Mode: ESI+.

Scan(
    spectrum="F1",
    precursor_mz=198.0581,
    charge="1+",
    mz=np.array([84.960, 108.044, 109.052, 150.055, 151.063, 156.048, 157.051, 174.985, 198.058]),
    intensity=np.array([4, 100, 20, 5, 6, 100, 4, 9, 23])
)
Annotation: Composition C9H12NO2S+; not identified further. Likely class: Phenols. It comes off at 2.2 min.
Peak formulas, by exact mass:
  m/z 108.044 C6H6NO+ loss of C3H6OS
  m/z 109.052 C6H7NO+•
  m/z 150.055 C8H8NO2+ loss of CH4S
  m/z 156.048 C7H10NOS+ loss of C2H2O
  m/z 198.058 C9H12NO2S+ precursor

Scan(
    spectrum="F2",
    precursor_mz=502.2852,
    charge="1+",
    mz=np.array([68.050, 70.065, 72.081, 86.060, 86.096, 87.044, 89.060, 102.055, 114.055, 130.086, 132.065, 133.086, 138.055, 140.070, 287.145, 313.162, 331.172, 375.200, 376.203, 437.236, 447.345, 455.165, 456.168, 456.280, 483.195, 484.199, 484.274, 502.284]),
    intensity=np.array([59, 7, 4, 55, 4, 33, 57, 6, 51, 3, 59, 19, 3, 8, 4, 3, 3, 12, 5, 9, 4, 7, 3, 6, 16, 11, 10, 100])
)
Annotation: Ion formula probably C21H44NO12+. It comes off at 2.2 min.
Peak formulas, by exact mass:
  m/z 68.050 C4H6N+
  m/z 70.065 C4H8N+
  m/z 72.081 C4H10N+
  m/z 86.060 C4H8NO+
  m/z 86.096 C5H12N+
  m/z 87.044 C4H7O2+
  m/z 89.060 C4H9O2+
  m/z 102.055 C4H8NO2+
  m/z 114.055 C5H8NO2+
  m/z 130.086 C6H12NO2+
  m/z 132.065 C5H10NO3+
  m/z 138.055 C7H8NO2+
  m/z 140.070 C7H10NO2+
  m/z 375.200 C18H31O8+
  m/z 456.280 C20H42NO10+ loss of CH2O2
  m/z 484.274 C21H42NO11+ loss of H2O
  m/z 502.284 C21H44NO12+ precursor

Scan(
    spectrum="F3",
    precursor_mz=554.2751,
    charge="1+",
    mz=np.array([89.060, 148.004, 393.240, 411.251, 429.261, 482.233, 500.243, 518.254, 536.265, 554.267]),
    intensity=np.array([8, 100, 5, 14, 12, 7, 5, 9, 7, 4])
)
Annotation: Likely formula C26H45NO8S ([M+Na]+, ion C26H45NNaO8S+). Likely class: Steroids and steroid derivatives. It comes off at 3.2 min.
Peak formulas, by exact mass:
  m/z 89.060 C4H9O2+
  m/z 429.261 C24H38NaO5+
  m/z 536.265 C26H43NNaO7S+ loss of H2O
Ranked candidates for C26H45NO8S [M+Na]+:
  CC(CCC(=O)NCCS(=O)(=O)O)C1CCC2C3C(O)C(O)C4CC(O)CCC4(C)C3CC(O)C12C (in silico): 8%
  CC(CCC(=O)NCCS(=O)(=O)O)C1CCC2C3C(O)CC4C(O)C(O)CCC4(C)C3CC(O)C12C: 4%
  not listed: 88%

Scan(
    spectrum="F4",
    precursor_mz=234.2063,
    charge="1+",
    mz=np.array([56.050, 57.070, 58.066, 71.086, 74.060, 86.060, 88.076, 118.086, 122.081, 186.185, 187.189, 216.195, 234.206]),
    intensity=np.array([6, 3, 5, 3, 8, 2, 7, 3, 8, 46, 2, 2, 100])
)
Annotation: Composition C12H28NO3+; not identified further. It comes off at 3.8 min.
Peak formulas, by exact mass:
  m/z 56.050 C3H6N+
  m/z 57.070 C4H9+
  m/z 58.066 C3H8N+
  m/z 71.086 C5H11+
  m/z 74.060 C3H8NO+
  m/z 86.060 C4H8NO+
  m/z 88.076 C4H10NO+
  m/z 118.086 C5H12NO2+
  m/z 122.081 C4H12NO3+
  m/z 186.185 C11H24NO+ loss of CH4O2
  m/z 234.206 C12H28NO3+ precursor

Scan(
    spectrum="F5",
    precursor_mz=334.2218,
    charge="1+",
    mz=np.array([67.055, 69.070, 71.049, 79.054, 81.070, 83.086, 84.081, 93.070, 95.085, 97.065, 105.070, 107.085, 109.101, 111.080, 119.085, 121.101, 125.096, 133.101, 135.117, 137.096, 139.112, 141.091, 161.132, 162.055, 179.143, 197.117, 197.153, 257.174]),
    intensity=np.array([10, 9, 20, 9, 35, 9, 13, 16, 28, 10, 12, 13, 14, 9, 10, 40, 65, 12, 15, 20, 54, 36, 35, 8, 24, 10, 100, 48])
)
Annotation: Likely formula C16H28O6 ([M+NH4]+, ion C16H32NO6+). It comes off at 4.0 min.
Peak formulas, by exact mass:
  m/z 67.055 C5H7+
  m/z 69.070 C5H9+
  m/z 71.049 C4H7O+
  m/z 79.054 C6H7+
  m/z 81.070 C6H9+
  m/z 83.086 C6H11+
  m/z 93.070 C7H9+
  m/z 95.085 C7H11+
  m/z 97.065 C6H9O+
  m/z 105.070 C8H9+
  m/z 107.085 C8H11+
  m/z 109.101 C8H13+
  m/z 111.080 C7H11O+
  m/z 119.085 C9H11+
  m/z 121.101 C9H13+
  m/z 125.096 C8H13O+
  m/z 135.117 C10H15+
  m/z 137.096 C9H13O+
  m/z 139.112 C9H15O+
  m/z 141.091 C8H13O2+
  m/z 161.132 C12H17+
  m/z 162.055 C9H8NO2+
  m/z 179.143 C12H19O+
  m/z 197.153 C12H21O2+
  m/z 257.174 C14H25O4+ loss of C2H7NO2

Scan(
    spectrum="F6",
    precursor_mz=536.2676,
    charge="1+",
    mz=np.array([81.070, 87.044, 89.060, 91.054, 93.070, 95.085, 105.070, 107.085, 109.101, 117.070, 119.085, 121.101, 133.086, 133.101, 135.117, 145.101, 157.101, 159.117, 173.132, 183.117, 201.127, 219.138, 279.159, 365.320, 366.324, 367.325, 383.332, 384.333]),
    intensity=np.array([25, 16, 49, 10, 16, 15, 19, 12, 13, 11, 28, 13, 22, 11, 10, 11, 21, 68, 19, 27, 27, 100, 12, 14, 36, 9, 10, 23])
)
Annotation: Likely formula C24H38O12 ([M+NH4]+, ion C24H42NO12+). It comes off at 4.8 min.
Peak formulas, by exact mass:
  m/z 81.070 C6H9+
  m/z 87.044 C4H7O2+
  m/z 89.060 C4H9O2+
  m/z 91.054 C7H7+
  m/z 93.070 C7H9+
  m/z 95.085 C7H11+
  m/z 105.070 C8H9+
  m/z 107.085 C8H11+
  m/z 109.101 C8H13+
  m/z 117.070 C9H9+
  m/z 119.085 C9H11+
  m/z 121.101 C9H13+
  m/z 135.117 C10H15+
  m/z 145.101 C11H13+
  m/z 157.101 C12H13+
  m/z 159.117 C12H15+
  m/z 173.132 C13H17+
  m/z 183.117 C14H15+
  m/z 201.127 C14H17O+
  m/z 219.138 C14H19O2+
  m/z 279.159 C16H23O4+

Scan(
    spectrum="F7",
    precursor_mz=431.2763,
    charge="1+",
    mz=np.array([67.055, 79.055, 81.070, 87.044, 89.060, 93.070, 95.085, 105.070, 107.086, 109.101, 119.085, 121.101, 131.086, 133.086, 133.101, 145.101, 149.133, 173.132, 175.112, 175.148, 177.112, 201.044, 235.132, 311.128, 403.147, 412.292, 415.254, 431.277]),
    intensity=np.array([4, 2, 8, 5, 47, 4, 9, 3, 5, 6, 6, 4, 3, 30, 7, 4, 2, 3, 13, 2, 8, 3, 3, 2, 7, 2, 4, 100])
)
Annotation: Likely formula C24H40O5 ([M+Na]+, ion C24H40NaO5+). It comes off at 4.9 min.
Peak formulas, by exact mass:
  m/z 67.055 C5H7+
  m/z 79.055 C6H7+
  m/z 81.070 C6H9+
  m/z 87.044 C4H7O2+
  m/z 93.070 C7H9+
  m/z 95.085 C7H11+
  m/z 105.070 C8H9+
  m/z 107.086 C8H11+
  m/z 109.101 C8H13+
  m/z 119.085 C9H11+
  m/z 121.101 C9H13+
  m/z 131.086 C10H11+
  m/z 145.101 C11H13+
  m/z 173.132 C13H17+
  m/z 175.112 C12H15O+
  m/z 175.148 C13H19+
  m/z 235.132 C14H19O3+
  m/z 431.277 C24H40NaO5+ precursor

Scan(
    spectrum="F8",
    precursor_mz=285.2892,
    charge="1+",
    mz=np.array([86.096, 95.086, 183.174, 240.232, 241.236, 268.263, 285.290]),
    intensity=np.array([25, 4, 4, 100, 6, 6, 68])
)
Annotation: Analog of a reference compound (CCCCCCCCCC(=O)NCCCCCN); mass difference +28.0313, +C2H4. That gives C17H36N2O ([M+H]+). Most simply C2H4 more (chain two carbons longer, or two methyls), position undetermined. The link is tentative. It comes off at 5.6 min.
Peak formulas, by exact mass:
  m/z 86.096 C5H12N+
  m/z 95.086 C7H11+
  m/z 183.174 C12H23O+
  m/z 240.232 C15H30NO+ loss of C2H7N
  m/z 268.263 C17H34NO+ loss of NH3
  m/z 285.290 C17H37N2O+ precursor

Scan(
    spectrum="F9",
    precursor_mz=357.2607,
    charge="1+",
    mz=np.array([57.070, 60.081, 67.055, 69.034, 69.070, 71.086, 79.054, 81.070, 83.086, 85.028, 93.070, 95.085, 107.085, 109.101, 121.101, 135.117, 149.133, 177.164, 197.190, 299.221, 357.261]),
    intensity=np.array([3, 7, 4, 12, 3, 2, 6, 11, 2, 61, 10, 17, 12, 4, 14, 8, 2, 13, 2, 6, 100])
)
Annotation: Likely formula C18H38O5 ([M+Na]+, ion C18H38NaO5+). Likely class: Organooxygen compounds. Another ion of the same compound would help confirm this. It comes off at 6.0 min.
Peak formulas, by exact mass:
  m/z 57.070 C4H9+
  m/z 67.055 C5H7+
  m/z 69.034 C4H5O+
  m/z 69.070 C5H9+
  m/z 71.086 C5H11+
  m/z 79.054 C6H7+
  m/z 81.070 C6H9+
  m/z 85.028 C4H5O2+
  m/z 93.070 C7H9+
  m/z 95.085 C7H11+
  m/z 107.085 C8H11+
  m/z 109.101 C8H13+
  m/z 121.101 C9H13+
  m/z 135.117 C10H15+
  m/z 177.164 C13H21+
  m/z 357.261 C18H38NaO5+ precursor

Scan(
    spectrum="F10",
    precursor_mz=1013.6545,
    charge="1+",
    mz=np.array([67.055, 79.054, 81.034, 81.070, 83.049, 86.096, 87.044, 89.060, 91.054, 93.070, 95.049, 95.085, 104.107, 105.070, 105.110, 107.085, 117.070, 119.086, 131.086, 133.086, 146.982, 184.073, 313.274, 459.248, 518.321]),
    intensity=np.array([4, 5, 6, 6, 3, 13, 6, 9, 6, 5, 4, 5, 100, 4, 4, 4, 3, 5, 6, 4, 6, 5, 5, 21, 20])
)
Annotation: Composition C48H100N2NaO14P2+; not identified further. Likely class: Glycerophospholipids. It comes off at 6.2 min.
Peak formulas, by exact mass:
  m/z 67.055 C5H7+
  m/z 79.054 C6H7+
  m/z 81.034 C5H5O+
  m/z 81.070 C6H9+
  m/z 86.096 C5H12N+
  m/z 87.044 C4H7O2+
  m/z 91.054 C7H7+
  m/z 93.070 C7H9+
  m/z 95.085 C7H11+
  m/z 104.107 C5H14NO+
  m/z 105.070 C8H9+
  m/z 119.086 C9H11+
  m/z 131.086 C10H11+
  m/z 146.982 C2H5NaO4P+
  m/z 518.321 C24H50NNaO7P+

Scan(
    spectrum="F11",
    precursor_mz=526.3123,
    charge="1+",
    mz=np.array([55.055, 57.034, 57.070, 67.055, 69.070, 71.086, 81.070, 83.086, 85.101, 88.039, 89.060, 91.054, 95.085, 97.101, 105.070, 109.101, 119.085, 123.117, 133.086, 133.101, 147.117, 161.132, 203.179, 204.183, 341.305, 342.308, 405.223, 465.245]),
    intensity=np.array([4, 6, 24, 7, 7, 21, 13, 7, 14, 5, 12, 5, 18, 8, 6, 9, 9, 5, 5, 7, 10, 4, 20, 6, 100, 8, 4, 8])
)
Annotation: Composition C24H49NO9P+; not identified further. Likely class: Glycerophospholipids. It comes off at 6.3 min.
Peak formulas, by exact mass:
  m/z 55.055 C4H7+
  m/z 57.034 C3H5O+
  m/z 57.070 C4H9+
  m/z 67.055 C5H7+
  m/z 69.070 C5H9+
  m/z 71.086 C5H11+
  m/z 81.070 C6H9+
  m/z 83.086 C6H11+
  m/z 85.101 C6H13+
  m/z 88.039 C3H6NO2+
  m/z 89.060 C4H9O2+
  m/z 91.054 C7H7+
  m/z 95.085 C7H11+
  m/z 97.101 C7H13+
  m/z 105.070 C8H9+
  m/z 109.101 C8H13+
  m/z 119.085 C9H11+
  m/z 123.117 C9H15+
  m/z 147.117 C11H15+
  m/z 203.179 C15H23+
  m/z 341.305 C21H41O3+
  m/z 405.223 C16H38O9P+

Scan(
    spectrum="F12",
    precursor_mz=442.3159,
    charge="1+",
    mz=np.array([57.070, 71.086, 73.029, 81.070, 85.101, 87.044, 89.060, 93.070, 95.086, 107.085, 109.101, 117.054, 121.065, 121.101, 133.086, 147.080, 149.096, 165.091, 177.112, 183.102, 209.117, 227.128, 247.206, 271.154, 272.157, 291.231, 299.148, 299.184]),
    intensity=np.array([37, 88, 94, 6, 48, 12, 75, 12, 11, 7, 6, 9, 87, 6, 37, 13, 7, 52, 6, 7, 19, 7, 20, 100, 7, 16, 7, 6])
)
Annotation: Composition C24H44NO6+; not identified further. It comes off at 7.4 min.
Peak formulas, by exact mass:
  m/z 57.070 C4H9+
  m/z 71.086 C5H11+
  m/z 73.029 C3H5O2+
  m/z 81.070 C6H9+
  m/z 85.101 C6H13+
  m/z 87.044 C4H7O2+
  m/z 93.070 C7H9+
  m/z 95.086 C7H11+
  m/z 107.085 C8H11+
  m/z 109.101 C8H13+
  m/z 117.054 C5H9O3+
  m/z 121.065 C8H9O+
  m/z 121.101 C9H13+
  m/z 147.080 C10H11O+
  m/z 149.096 C10H13O+
  m/z 165.091 C10H13O2+
  m/z 183.102 C10H15O3+
  m/z 209.117 C12H17O3+
  m/z 227.128 C12H19O4+
  m/z 247.206 C17H27O+
  m/z 271.154 C14H23O5+
  m/z 291.231 C19H31O2+
  m/z 299.148 C15H23O6+
  m/z 299.184 C16H27O5+

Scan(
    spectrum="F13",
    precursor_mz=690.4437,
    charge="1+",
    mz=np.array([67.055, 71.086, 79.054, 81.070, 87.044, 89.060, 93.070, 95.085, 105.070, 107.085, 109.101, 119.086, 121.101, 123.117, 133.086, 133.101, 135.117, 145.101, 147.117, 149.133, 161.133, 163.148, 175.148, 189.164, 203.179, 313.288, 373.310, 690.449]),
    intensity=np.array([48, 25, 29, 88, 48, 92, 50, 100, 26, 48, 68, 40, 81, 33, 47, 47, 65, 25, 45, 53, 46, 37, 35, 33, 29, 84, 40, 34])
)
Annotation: Ion C35H64NO12+; neutral C35H60O12, RDBE 6; structure open. It comes off at 7.4 min.
Peak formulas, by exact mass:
  m/z 67.055 C5H7+
  m/z 71.086 C5H11+
  m/z 79.054 C6H7+
  m/z 81.070 C6H9+
  m/z 87.044 C4H7O2+
  m/z 89.060 C4H9O2+
  m/z 93.070 C7H9+
  m/z 95.085 C7H11+
  m/z 105.070 C8H9+
  m/z 107.085 C8H11+
  m/z 109.101 C8H13+
  m/z 119.086 C9H11+
  m/z 121.101 C9H13+
  m/z 123.117 C9H15+
  m/z 135.117 C10H15+
  m/z 145.101 C11H13+
  m/z 147.117 C11H15+
  m/z 149.133 C11H17+
  m/z 161.133 C12H17+
  m/z 163.148 C12H19+
  m/z 175.148 C13H19+
  m/z 189.164 C14H21+
  m/z 203.179 C15H23+
  m/z 313.288 C23H37+
  m/z 373.310 C25H41O2+
  m/z 690.449 C35H64NO12+ precursor

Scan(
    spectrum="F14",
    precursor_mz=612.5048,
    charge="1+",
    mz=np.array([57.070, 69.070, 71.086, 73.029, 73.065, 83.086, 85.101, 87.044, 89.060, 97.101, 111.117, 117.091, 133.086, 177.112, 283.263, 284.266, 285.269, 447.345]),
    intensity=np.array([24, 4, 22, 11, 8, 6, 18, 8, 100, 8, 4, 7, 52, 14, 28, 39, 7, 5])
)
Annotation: Likely formula C32H66O9 ([M+NH4]+, ion C32H70NO9+). It comes off at 8.3 min.
Peak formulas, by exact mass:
  m/z 57.070 C4H9+
  m/z 69.070 C5H9+
  m/z 71.086 C5H11+
  m/z 73.029 C3H5O2+
  m/z 73.065 C4H9O+
  m/z 83.086 C6H11+
  m/z 85.101 C6H13+
  m/z 87.044 C4H7O2+
  m/z 97.101 C7H13+
  m/z 111.117 C8H15+
  m/z 117.091 C6H13O2+
  m/z 283.263 C18H35O2+
Ranked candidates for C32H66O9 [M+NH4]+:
  CCCCCCCCCCCCCCCCOCCOCCOCCOCCOCCOCCOCCOCCO: 43%
  not listed: 57%

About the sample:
Species: Homo sapiens
MS platform: Q Exactive
Study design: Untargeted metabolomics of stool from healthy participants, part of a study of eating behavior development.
Material: stool
Clinical group: healthy
Method: C18 RP-UHPLC, Q Exactive, positive mode
Extract: ethanol-water (9:1)
Title: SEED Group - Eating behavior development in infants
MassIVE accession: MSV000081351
